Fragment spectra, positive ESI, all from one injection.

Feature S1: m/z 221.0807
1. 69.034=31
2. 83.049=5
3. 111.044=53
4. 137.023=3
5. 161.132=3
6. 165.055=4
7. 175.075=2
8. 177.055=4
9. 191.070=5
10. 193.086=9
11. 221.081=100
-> Ion formula C12H13O4+; adduct and structure open. Estimated probability 0.99. Observed at 6.3 min.
Peak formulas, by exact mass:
69.034 = C4H5O+
83.049 = C5H7O+
111.044 = C6H7O2+
137.023 = C7H5O3+ loss of C5H8O
165.055 = C9H9O3+ loss of C3H4O
175.075 = C11H11O2+ loss of CH2O2
177.055 = C10H9O3+ loss of C2H4O
191.070 = C11H11O3+ loss of CH2O
193.086 = C11H13O3+ loss of CO
221.081 = C12H13O4+ precursor

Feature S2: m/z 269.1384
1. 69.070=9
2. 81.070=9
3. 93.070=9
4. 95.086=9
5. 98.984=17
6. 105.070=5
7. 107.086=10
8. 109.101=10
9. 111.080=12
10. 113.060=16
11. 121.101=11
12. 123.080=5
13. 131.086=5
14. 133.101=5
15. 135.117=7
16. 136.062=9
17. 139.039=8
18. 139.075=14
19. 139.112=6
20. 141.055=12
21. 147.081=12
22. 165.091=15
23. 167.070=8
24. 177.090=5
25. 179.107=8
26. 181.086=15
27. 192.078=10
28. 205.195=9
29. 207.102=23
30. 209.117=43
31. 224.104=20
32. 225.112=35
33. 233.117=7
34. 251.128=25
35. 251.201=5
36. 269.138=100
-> Ion formula C14H21O5+; adduct and structure open. Estimated probability 0.99. Observed at 6.4 min.
Peak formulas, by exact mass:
69.070 = C5H9+
81.070 = C6H9+
93.070 = C7H9+
95.086 = C7H11+
105.070 = C8H9+
107.086 = C8H11+
109.101 = C8H13+
111.080 = C7H11O+
113.060 = C6H9O2+
123.080 = C8H11O+
131.086 = C10H11+
139.039 = C7H7O3+
139.075 = C8H11O2+
139.112 = C9H15O+
141.055 = C7H9O3+
147.081 = C10H11O+
165.091 = C10H13O2+
167.070 = C9H11O3+
177.090 = C11H13O2+ loss of C3H8O3
179.107 = C11H15O2+ loss of C3H6O3
181.086 = C10H13O3+ loss of C4H8O2
192.078 = C11H12O3+•
207.102 = C12H15O3+ loss of C2H6O2
209.117 = C12H17O3+ loss of C2H4O2
224.104 = C12H16O4+•
225.112 = C12H17O4+ loss of C2H4O
233.117 = C14H17O3+ loss of 2 H2O
251.128 = C14H19O4+ loss of H2O
269.138 = C14H21O5+ precursor

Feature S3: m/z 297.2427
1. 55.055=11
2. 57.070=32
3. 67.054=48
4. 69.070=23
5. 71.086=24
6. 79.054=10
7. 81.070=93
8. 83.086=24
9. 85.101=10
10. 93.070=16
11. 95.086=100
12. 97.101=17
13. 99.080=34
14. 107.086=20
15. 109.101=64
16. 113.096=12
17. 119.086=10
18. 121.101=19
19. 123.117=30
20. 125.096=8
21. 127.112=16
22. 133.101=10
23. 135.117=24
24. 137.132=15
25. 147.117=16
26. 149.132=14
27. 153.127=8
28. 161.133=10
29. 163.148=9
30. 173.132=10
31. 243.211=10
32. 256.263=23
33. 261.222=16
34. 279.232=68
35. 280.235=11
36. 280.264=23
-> Ion formula C18H33O3+; adduct and structure open. Estimated probability 1.00. Observed at 6.4 min.
Peak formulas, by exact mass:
55.055 = C4H7+
57.070 = C4H9+
67.054 = C5H7+
69.070 = C5H9+
71.086 = C5H11+
79.054 = C6H7+
81.070 = C6H9+
83.086 = C6H11+
85.101 = C6H13+
93.070 = C7H9+
95.086 = C7H11+
97.101 = C7H13+
99.080 = C6H11O+
107.086 = C8H11+
109.101 = C8H13+
113.096 = C7H13O+
119.086 = C9H11+
123.117 = C9H15+
125.096 = C8H13O+
127.112 = C8H15O+
137.132 = C10H17+
149.132 = C11H17+
153.127 = C10H17O+
161.133 = C12H17+
163.148 = C12H19+
243.211 = C18H27+ loss of 3 H2O
261.222 = C18H29O+ loss of 2 H2O
279.232 = C18H31O2+ loss of H2O

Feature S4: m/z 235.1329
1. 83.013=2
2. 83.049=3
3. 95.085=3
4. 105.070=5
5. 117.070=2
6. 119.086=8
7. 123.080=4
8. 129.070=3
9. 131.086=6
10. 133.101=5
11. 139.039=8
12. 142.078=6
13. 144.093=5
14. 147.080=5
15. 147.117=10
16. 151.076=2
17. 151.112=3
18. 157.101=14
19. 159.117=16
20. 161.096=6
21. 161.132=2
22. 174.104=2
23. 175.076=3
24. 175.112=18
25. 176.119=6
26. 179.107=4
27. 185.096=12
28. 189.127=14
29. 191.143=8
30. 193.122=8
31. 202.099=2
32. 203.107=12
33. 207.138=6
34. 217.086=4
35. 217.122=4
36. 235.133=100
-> Ion formula C14H19O3+; adduct and structure open. Likely class: Pyrans. Estimated probability 1.00. Observed at 6.4 min.
Peak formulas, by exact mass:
83.013 = C4H3O2+
83.049 = C5H7O+
95.085 = C7H11+
105.070 = C8H9+
117.070 = C9H9+
119.086 = C9H11+
123.080 = C8H11O+
129.070 = C10H9+
131.086 = C10H11+
139.039 = C7H7O3+ loss of C7H12
142.078 = C11H10+•
144.093 = C11H12+•
147.080 = C10H11O+ loss of C4H8O2
151.076 = C9H11O2+ loss of C5H8O
151.112 = C10H15O+ loss of C4H4O2
157.101 = C12H13+ loss of C2H6O3
159.117 = C12H15+ loss of C2H4O3
161.096 = C11H13O+ loss of C3H6O2
161.132 = C12H17+ loss of C2H2O3
174.104 = C12H14O+•
175.076 = C11H11O2+ loss of C3H8O
175.112 = C12H15O+ loss of C2H4O2
176.119 = C12H16O+•
179.107 = C11H15O2+ loss of C3H4O
185.096 = C13H13O+ loss of CH6O2
189.127 = C13H17O+ loss of CH2O2
191.143 = C13H19O+ loss of CO2
193.122 = C12H17O2+ loss of C2H2O
202.099 = C13H14O2+•
203.107 = C13H15O2+ loss of CH4O
207.138 = C13H19O2+ loss of CO
217.122 = C14H17O2+ loss of H2O
235.133 = C14H19O3+ precursor

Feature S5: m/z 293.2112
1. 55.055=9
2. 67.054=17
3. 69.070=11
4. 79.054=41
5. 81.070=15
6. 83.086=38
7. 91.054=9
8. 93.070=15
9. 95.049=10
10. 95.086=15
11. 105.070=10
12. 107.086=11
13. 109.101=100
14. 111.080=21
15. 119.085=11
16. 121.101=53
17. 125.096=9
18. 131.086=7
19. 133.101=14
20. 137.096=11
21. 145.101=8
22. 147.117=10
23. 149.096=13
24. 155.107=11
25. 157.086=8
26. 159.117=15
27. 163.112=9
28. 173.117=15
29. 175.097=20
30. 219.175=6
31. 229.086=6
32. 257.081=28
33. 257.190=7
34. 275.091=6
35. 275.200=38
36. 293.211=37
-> Ion formula C18H29O3+; adduct and structure open. Estimated probability 1.00. Observed at 6.4 min.
Peak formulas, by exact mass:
55.055 = C4H7+
67.054 = C5H7+
69.070 = C5H9+
79.054 = C6H7+
81.070 = C6H9+
83.086 = C6H11+
91.054 = C7H7+
93.070 = C7H9+
95.049 = C6H7O+
95.086 = C7H11+
105.070 = C8H9+
107.086 = C8H11+
109.101 = C8H13+
111.080 = C7H11O+
119.085 = C9H11+
125.096 = C8H13O+
131.086 = C10H11+
137.096 = C9H13O+
145.101 = C11H13+
149.096 = C10H13O+
155.107 = C9H15O2+
157.086 = C8H13O3+
159.117 = C12H15+
163.112 = C11H15O+
173.117 = C9H17O3+
219.175 = C15H23O+ loss of C3H6O2
257.190 = C18H25O+ loss of 2 H2O
275.200 = C18H27O2+ loss of H2O
293.211 = C18H29O3+ precursor

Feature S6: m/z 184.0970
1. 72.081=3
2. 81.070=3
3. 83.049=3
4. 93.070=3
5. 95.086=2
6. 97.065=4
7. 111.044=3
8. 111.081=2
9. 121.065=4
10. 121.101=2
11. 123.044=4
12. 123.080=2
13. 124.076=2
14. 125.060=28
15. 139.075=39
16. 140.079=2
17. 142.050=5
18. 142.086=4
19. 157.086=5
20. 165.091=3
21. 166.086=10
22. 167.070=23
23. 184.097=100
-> Likely formula C9H13NO3 ([M+H]+, ion C9H14NO3+). Estimated probability 0.91. Observed at 6.4 min.
Peak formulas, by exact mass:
72.081 = C4H10N+
81.070 = C6H9+
83.049 = C5H7O+
93.070 = C7H9+ loss of C2H5NO3
95.086 = C7H11+ loss of C2H3NO3
97.065 = C6H9O+ loss of C3H5NO2
111.044 = C6H7O2+ loss of C3H7NO
111.081 = C7H11O+ loss of C2H3NO2
121.065 = C8H9O+ loss of CH5NO2
123.044 = C7H7O2+ loss of C2H7NO
123.080 = C8H11O+ loss of CH3NO2
124.076 = C7H10NO+ loss of C2H4O2
125.060 = C7H9O2+ loss of C2H5NO
139.075 = C8H11O2+ loss of CH3NO
142.050 = C6H8NO3+ loss of C3H6
142.086 = C7H12NO2+ loss of C2H2O
157.086 = C8H13O3+ loss of HCN
166.086 = C9H12NO2+ loss of H2O
167.070 = C9H11O3+ loss of NH3
184.097 = C9H14NO3+ precursor
Candidates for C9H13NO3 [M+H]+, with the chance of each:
3-Aipta, CC(=O)C1=C(O)C(C(C)C)NC1=O: 15%
something else: 85%

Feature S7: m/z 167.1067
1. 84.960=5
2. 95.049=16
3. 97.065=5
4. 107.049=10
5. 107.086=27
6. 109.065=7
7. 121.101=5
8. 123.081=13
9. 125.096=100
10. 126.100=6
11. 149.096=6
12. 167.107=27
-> Ion formula C10H15O2+; adduct and structure open. Estimated probability 1.00. Observed at 6.4 min.
Peak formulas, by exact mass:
95.049 = C6H7O+ loss of C4H8O
97.065 = C6H9O+ loss of C4H6O
107.049 = C7H7O+ loss of C3H8O
107.086 = C8H11+ loss of C2H4O2
109.065 = C7H9O+ loss of C3H6O
123.081 = C8H11O+ loss of C2H4O
125.096 = C8H13O+ loss of C2H2O
149.096 = C10H13O+ loss of H2O
167.107 = C10H15O2+ precursor

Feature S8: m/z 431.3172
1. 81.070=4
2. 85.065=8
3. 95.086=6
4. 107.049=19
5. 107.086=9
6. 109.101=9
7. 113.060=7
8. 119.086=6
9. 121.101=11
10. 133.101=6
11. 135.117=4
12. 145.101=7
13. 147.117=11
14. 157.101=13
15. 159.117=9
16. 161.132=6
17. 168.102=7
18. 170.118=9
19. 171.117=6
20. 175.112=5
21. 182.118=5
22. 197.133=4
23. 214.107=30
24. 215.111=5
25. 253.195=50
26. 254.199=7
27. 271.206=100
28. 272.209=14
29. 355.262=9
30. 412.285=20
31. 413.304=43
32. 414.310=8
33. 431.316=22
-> Likely formula C27H42O4 ([M+H]+, ion C27H43O4+). Likely class: Steroids and steroid derivatives. Estimated probability 0.97. Observed at 6.4 min.
Peak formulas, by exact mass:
81.070 = C6H9+
85.065 = C5H9O+
95.086 = C7H11+
107.049 = C7H7O+
107.086 = C8H11+
109.101 = C8H13+
113.060 = C6H9O2+
119.086 = C9H11+
145.101 = C11H13+
157.101 = C12H13+
159.117 = C12H15+
161.132 = C12H17+
171.117 = C13H15+
175.112 = C12H15O+
197.133 = C15H17+
253.195 = C19H25+
271.206 = C19H27O+
355.262 = C24H35O2+ loss of C3H8O2
413.304 = C27H41O3+ loss of H2O
431.316 = C27H43O4+ precursor

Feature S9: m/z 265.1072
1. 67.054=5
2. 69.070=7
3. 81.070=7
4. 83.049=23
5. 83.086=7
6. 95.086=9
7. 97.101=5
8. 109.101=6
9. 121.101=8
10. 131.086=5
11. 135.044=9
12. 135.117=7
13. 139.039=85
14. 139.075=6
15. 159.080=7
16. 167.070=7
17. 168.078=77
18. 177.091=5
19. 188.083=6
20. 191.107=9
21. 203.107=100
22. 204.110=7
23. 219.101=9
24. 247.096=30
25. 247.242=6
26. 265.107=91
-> Ion formula C14H17O5+; adduct and structure open. Estimated probability 1.00. Observed at 6.5 min.
Peak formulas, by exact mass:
67.054 = C5H7+
69.070 = C5H9+
81.070 = C6H9+
83.049 = C5H7O+
83.086 = C6H11+
95.086 = C7H11+
97.101 = C7H13+
109.101 = C8H13+
131.086 = C10H11+
135.044 = C8H7O2+
139.039 = C7H7O3+
139.075 = C8H11O2+
159.080 = C11H11O+
167.070 = C9H11O3+ loss of C5H6O2
168.078 = C9H12O3+•
177.091 = C11H13O2+ loss of C3H4O3
191.107 = C12H15O2+ loss of C2H2O3
203.107 = C13H15O2+ loss of CH2O3
219.101 = C13H15O3+ loss of CH2O2
247.096 = C14H15O4+ loss of H2O
265.107 = C14H17O5+ precursor

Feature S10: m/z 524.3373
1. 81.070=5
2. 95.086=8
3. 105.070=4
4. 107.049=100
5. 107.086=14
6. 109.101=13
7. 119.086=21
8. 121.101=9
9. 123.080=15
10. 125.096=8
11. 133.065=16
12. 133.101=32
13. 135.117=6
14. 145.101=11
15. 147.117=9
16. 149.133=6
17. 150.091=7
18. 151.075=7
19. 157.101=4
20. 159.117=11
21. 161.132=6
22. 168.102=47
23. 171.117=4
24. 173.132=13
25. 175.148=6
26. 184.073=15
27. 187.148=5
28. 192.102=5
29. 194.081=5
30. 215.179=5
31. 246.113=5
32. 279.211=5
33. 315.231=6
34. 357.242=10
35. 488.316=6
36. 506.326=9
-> Ion formula C32H46NO5+; adduct and structure open. Estimated probability 0.95. Observed at 6.5 min.
Peak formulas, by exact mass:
81.070 = C6H9+
95.086 = C7H11+
105.070 = C8H9+
107.049 = C7H7O+
107.086 = C8H11+
109.101 = C8H13+
119.086 = C9H11+
123.080 = C8H11O+
125.096 = C8H13O+
133.065 = C9H9O+
145.101 = C11H13+
149.133 = C11H17+
150.091 = C9H12NO+
151.075 = C9H11O2+
157.101 = C12H13+
159.117 = C12H15+
161.132 = C12H17+
168.102 = C9H14NO2+
171.117 = C13H15+
173.132 = C13H17+
175.148 = C13H19+
184.073 = C9H12O4+•
187.148 = C14H19+
192.102 = C11H14NO2+
194.081 = C10H12NO3+
215.179 = C16H23+
246.113 = C14H16NO3+
279.211 = C21H27+
315.231 = C21H31O2+
357.242 = C23H33O3+
488.316 = C32H42NO3+ loss of 2 H2O
506.326 = C32H44NO4+ loss of H2O

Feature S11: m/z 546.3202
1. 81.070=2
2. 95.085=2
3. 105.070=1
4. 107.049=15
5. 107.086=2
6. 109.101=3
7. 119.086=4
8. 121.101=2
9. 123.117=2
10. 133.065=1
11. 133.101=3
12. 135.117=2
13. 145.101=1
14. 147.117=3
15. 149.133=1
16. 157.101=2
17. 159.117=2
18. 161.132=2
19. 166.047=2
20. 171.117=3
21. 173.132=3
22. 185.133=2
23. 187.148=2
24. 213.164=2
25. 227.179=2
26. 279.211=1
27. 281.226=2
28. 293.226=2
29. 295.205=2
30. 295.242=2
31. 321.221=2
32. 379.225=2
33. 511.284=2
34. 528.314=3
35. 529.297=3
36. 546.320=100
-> Ion formula C34H44NO5+; adduct and structure open. Estimated probability 0.99. Observed at 6.5 min.
Peak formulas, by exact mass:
81.070 = C6H9+
95.085 = C7H11+
105.070 = C8H9+
107.049 = C7H7O+
107.086 = C8H11+
109.101 = C8H13+
119.086 = C9H11+
123.117 = C9H15+
133.065 = C9H9O+
145.101 = C11H13+
149.133 = C11H17+
157.101 = C12H13+
159.117 = C12H15+
161.132 = C12H17+
171.117 = C13H15+
173.132 = C13H17+
185.133 = C14H17+
187.148 = C14H19+
213.164 = C16H21+
227.179 = C17H23+
279.211 = C21H27+
281.226 = C21H29+
293.226 = C22H29+
295.205 = C21H27O+
295.242 = C22H31+
321.221 = C23H29O+
511.284 = C34H39O4+ loss of H2O + NH3
546.320 = C34H44NO5+ precursor

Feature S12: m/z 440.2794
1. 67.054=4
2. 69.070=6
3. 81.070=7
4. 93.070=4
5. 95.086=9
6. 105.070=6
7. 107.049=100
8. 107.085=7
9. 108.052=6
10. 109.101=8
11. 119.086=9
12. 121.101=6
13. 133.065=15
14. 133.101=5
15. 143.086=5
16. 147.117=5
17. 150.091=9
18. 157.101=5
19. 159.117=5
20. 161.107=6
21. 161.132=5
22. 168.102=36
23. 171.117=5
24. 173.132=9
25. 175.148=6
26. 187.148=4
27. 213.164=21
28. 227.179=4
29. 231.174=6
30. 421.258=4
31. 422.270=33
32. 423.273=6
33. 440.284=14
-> Ion formula C27H38NO4+; adduct and structure open. Estimated probability 0.99. Observed at 6.5 min.
Peak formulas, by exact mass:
67.054 = C5H7+
69.070 = C5H9+
81.070 = C6H9+
93.070 = C7H9+
95.086 = C7H11+
105.070 = C8H9+
107.049 = C7H7O+
107.085 = C8H11+
109.101 = C8H13+
119.086 = C9H11+
133.065 = C9H9O+
143.086 = C11H11+
150.091 = C9H12NO+
157.101 = C12H13+
159.117 = C12H15+
161.132 = C12H17+
168.102 = C9H14NO2+
171.117 = C13H15+
173.132 = C13H17+
175.148 = C13H19+
187.148 = C14H19+
213.164 = C16H21+
227.179 = C17H23+
231.174 = C16H23O+
422.270 = C27H36NO3+ loss of H2O
440.284 = C27H38NO4+ precursor

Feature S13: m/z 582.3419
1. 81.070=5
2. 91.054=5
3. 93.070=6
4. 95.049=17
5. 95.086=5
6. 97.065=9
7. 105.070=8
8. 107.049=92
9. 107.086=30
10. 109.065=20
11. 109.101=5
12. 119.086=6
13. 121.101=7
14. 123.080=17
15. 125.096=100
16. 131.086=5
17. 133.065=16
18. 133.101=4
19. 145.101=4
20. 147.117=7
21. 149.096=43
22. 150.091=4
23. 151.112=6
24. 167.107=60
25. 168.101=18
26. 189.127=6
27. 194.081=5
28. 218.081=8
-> The ion is best explained as C34H48NO7+. Observed at 6.5 min.
Peak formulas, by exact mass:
81.070 = C6H9+
91.054 = C7H7+
93.070 = C7H9+
95.049 = C6H7O+
95.086 = C7H11+
97.065 = C6H9O+
105.070 = C8H9+
107.049 = C7H7O+
107.086 = C8H11+
109.065 = C7H9O+
109.101 = C8H13+
119.086 = C9H11+
123.080 = C8H11O+
125.096 = C8H13O+
131.086 = C10H11+
133.065 = C9H9O+
145.101 = C11H13+
149.096 = C10H13O+
150.091 = C9H12NO+
151.112 = C10H15O+
167.107 = C10H15O2+
168.101 = C9H14NO2+
189.127 = C13H17O+
194.081 = C10H12NO3+
218.081 = C12H12NO3+

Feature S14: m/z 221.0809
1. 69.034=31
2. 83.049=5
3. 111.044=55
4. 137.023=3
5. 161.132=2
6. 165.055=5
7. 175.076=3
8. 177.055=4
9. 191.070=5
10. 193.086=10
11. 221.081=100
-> Ion formula C12H13O4+; adduct and structure open. Estimated probability 0.99. Observed at 6.5 min.
Peak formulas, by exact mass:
69.034 = C4H5O+
83.049 = C5H7O+
111.044 = C6H7O2+
137.023 = C7H5O3+ loss of C5H8O
165.055 = C9H9O3+ loss of C3H4O
175.076 = C11H11O2+ loss of CH2O2
177.055 = C10H9O3+ loss of C2H4O
191.070 = C11H11O3+ loss of CH2O
193.086 = C11H13O3+ loss of CO
221.081 = C12H13O4+ precursor

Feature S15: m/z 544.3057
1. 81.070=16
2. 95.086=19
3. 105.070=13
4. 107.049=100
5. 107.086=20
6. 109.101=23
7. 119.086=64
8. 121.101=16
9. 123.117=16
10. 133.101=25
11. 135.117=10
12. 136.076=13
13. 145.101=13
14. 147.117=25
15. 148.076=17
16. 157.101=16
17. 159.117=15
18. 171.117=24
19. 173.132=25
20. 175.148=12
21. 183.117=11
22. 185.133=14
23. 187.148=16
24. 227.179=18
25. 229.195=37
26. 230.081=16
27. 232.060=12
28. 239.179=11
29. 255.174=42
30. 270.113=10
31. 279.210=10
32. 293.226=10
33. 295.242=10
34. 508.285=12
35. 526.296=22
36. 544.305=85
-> Ion formula C34H42NO5+; adduct and structure open. Estimated probability 0.98. Observed at 6.5 min.
Peak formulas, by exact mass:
81.070 = C6H9+
95.086 = C7H11+
105.070 = C8H9+
107.049 = C7H7O+
107.086 = C8H11+
109.101 = C8H13+
119.086 = C9H11+
123.117 = C9H15+
136.076 = C8H10NO+
145.101 = C11H13+
148.076 = C9H10NO+
157.101 = C12H13+
159.117 = C12H15+
171.117 = C13H15+
173.132 = C13H17+
175.148 = C13H19+
183.117 = C14H15+
185.133 = C14H17+
187.148 = C14H19+
227.179 = C17H23+
229.195 = C17H25+
230.081 = C13H12NO3+
232.060 = C12H10NO4+
239.179 = C18H23+
255.174 = C18H23O+
270.113 = C16H16NO3+
279.210 = C21H27+
293.226 = C22H29+
295.242 = C22H31+
508.285 = C34H38NO3+ loss of 2 H2O
526.296 = C34H40NO4+ loss of H2O
544.305 = C34H42NO5+ precursor

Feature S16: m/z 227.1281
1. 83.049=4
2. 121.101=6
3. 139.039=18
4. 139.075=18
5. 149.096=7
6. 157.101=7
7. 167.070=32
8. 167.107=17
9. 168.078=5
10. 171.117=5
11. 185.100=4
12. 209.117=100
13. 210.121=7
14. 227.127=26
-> Likely formula C12H18O4 ([M+H]+, ion C12H19O4+). Likely class: Pyrans. Estimated probability 0.98. Observed at 6.6 min.
Peak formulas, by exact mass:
83.049 = C5H7O+
139.039 = C7H7O3+ loss of C5H12O
139.075 = C8H11O2+ loss of C4H8O2
149.096 = C10H13O+ loss of C2H6O3
167.070 = C9H11O3+ loss of C3H8O
167.107 = C10H15O2+ loss of C2H4O2
209.117 = C12H17O3+ loss of H2O
227.127 = C12H19O4+ precursor
Candidates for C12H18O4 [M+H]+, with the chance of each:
Scopupyrone, COc1cc(C(C)CC(C)O)oc(=O)c1C: 31%
something else: 69%

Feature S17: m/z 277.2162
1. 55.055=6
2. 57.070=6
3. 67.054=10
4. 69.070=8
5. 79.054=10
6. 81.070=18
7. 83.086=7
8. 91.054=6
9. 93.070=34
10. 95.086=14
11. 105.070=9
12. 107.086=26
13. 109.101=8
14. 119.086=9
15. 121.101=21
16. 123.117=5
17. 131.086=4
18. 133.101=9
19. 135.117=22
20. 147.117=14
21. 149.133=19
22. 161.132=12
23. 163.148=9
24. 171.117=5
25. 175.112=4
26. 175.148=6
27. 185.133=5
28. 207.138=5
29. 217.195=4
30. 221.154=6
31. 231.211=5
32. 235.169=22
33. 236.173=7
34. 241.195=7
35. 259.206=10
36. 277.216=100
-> Ion formula C18H29O2+; adduct and structure open. Estimated probability 1.00. Observed at 6.6 min.
Peak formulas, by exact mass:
55.055 = C4H7+
57.070 = C4H9+
67.054 = C5H7+
69.070 = C5H9+
79.054 = C6H7+
81.070 = C6H9+
83.086 = C6H11+
91.054 = C7H7+
93.070 = C7H9+
95.086 = C7H11+
105.070 = C8H9+
107.086 = C8H11+
109.101 = C8H13+
119.086 = C9H11+
123.117 = C9H15+
131.086 = C10H11+
149.133 = C11H17+
161.132 = C12H17+
163.148 = C12H19+
175.112 = C12H15O+
175.148 = C13H19+
207.138 = C13H19O2+ loss of C5H10
217.195 = C16H25+ loss of C2H4O2
221.154 = C14H21O2+ loss of C4H8
231.211 = C17H27+ loss of CH2O2
235.169 = C15H23O2+ loss of C3H6
241.195 = C18H25+ loss of 2 H2O
259.206 = C18H27O+ loss of H2O
277.216 = C18H29O2+ precursor

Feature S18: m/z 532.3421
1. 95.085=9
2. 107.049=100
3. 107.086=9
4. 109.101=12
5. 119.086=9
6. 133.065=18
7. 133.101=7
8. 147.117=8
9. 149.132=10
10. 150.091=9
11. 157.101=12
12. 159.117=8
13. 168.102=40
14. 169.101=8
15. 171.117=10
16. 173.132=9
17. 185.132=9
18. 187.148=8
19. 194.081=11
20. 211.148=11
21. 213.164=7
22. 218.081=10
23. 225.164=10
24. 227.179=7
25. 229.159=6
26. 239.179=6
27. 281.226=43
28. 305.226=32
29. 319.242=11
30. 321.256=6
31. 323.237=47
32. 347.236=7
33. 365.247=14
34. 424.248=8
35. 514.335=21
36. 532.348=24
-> Formula only (level 4): ion C34H46NO4+; adduct uncertain. Observed at 6.6 min.
Peak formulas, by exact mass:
95.085 = C7H11+
107.049 = C7H7O+
107.086 = C8H11+
109.101 = C8H13+
119.086 = C9H11+
133.065 = C9H9O+
149.132 = C11H17+
150.091 = C9H12NO+
157.101 = C12H13+
159.117 = C12H15+
168.102 = C9H14NO2+
169.101 = C13H13+
171.117 = C13H15+
173.132 = C13H17+
185.132 = C14H17+
187.148 = C14H19+
194.081 = C10H12NO3+
211.148 = C16H19+
213.164 = C16H21+
218.081 = C12H12NO3+
225.164 = C17H21+
227.179 = C17H23+
229.159 = C16H21O+
239.179 = C18H23+
281.226 = C21H29+
305.226 = C23H29+
319.242 = C24H31+
323.237 = C23H31O+
347.236 = C25H31O+
365.247 = C25H33O2+
424.248 = C26H34NO4+
532.348 = C34H46NO4+ precursor

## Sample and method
Organism: Alternaria
Mass spectrometer: Q Exactive
Study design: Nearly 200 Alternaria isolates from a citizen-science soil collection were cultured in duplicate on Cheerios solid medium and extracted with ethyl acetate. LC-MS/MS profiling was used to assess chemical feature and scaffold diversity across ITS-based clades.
Time: 3 weeks
Extract: ethyl acetate
Method: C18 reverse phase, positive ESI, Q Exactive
Material: fungal culture extract
Dataset: Chemical and Genetic Fungal Diversity
Repository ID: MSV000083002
